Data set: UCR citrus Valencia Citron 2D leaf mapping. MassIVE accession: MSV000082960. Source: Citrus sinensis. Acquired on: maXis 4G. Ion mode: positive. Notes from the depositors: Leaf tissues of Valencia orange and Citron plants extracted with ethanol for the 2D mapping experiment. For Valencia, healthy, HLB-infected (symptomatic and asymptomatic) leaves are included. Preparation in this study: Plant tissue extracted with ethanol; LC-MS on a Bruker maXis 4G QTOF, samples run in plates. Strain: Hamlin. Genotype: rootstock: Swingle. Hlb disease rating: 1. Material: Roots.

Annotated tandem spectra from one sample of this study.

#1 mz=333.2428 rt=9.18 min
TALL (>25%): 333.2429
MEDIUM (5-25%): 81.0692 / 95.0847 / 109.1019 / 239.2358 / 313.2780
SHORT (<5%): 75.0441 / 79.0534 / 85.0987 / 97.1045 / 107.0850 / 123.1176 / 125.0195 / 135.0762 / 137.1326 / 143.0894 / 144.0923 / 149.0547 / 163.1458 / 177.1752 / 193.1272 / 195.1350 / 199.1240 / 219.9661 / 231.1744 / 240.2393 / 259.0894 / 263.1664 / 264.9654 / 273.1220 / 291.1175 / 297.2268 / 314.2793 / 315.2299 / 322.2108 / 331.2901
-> Composition C21H33O3+; not identified further. Estimated probability 0.99.
Peak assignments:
- 75.0441: C3H7O2+
- 79.0534: C6H7+
- 81.0692: C6H9+
- 95.0847: C7H11+
- 107.0850: C8H11+
- 109.1019: C8H13+
- 123.1176: C9H15+
- 137.1326: C10H17+
- 231.1744: C16H23O+
- 263.1664: C16H23O3+ (C5H10 lost)
- 333.2429: precursor

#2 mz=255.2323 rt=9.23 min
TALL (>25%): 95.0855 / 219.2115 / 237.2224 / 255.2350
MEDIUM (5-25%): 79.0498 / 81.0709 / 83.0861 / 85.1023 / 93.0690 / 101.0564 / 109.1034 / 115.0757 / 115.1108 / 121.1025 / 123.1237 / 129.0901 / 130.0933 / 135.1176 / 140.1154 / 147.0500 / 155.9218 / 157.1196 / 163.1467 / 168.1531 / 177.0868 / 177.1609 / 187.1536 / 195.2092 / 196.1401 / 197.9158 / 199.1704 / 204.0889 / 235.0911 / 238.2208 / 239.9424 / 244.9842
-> Composition C16H31O2+; not identified further. Estimated probability 0.98.
Peak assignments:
- 81.0709: C6H9+
- 83.0861: C6H11+
- 85.1023: C6H13+
- 93.0690: C7H9+
- 95.0855: C7H11+
- 115.0757: C6H11O2+
- 115.1108: C7H15O+
- 121.1025: C9H13+
- 129.0901: C7H13O2+
- 135.1176: C10H15+
- 199.1704: C12H23O2+ (C4H8 lost)
- 219.2115: C16H27+ (2 H2O lost)
- 237.2224: C16H29O+ (H2O lost)
- 255.2350: precursor

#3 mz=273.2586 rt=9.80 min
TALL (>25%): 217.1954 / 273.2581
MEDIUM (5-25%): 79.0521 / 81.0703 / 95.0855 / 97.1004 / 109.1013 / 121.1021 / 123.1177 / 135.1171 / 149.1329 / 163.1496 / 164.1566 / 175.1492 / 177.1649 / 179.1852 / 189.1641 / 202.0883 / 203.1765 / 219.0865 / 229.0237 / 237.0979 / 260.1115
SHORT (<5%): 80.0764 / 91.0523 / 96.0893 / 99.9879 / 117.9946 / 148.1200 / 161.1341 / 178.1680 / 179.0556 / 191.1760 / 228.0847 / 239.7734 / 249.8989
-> Composition C20H33+; not identified further. Estimated probability 0.90.
Peak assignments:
- 81.0703: C6H9+
- 95.0855: C7H11+
- 97.1004: C7H13+
- 109.1013: C8H13+
- 121.1021: C9H13+
- 123.1177: C9H15+
- 135.1171: C10H15+
- 149.1329: C11H17+
- 161.1341: C12H17+
- 163.1496: C12H19+
- 175.1492: C13H19+ (C7H14 lost)
- 177.1649: C13H21+ (C7H12 lost)
- 189.1641: C14H21+ (C6H12 lost)
- 217.1954: C16H25+ (C4H8 lost)
- 273.2581: precursor

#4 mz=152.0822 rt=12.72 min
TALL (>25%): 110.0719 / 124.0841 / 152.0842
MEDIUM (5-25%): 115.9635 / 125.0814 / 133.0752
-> Ion C7H10N3O+, likely [M+H]+ of C7H9N3O; structure open. Estimated probability 0.92.
Peak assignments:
- 110.0719: C5H8N3+ (C2H2O lost)
- 152.0842: precursor
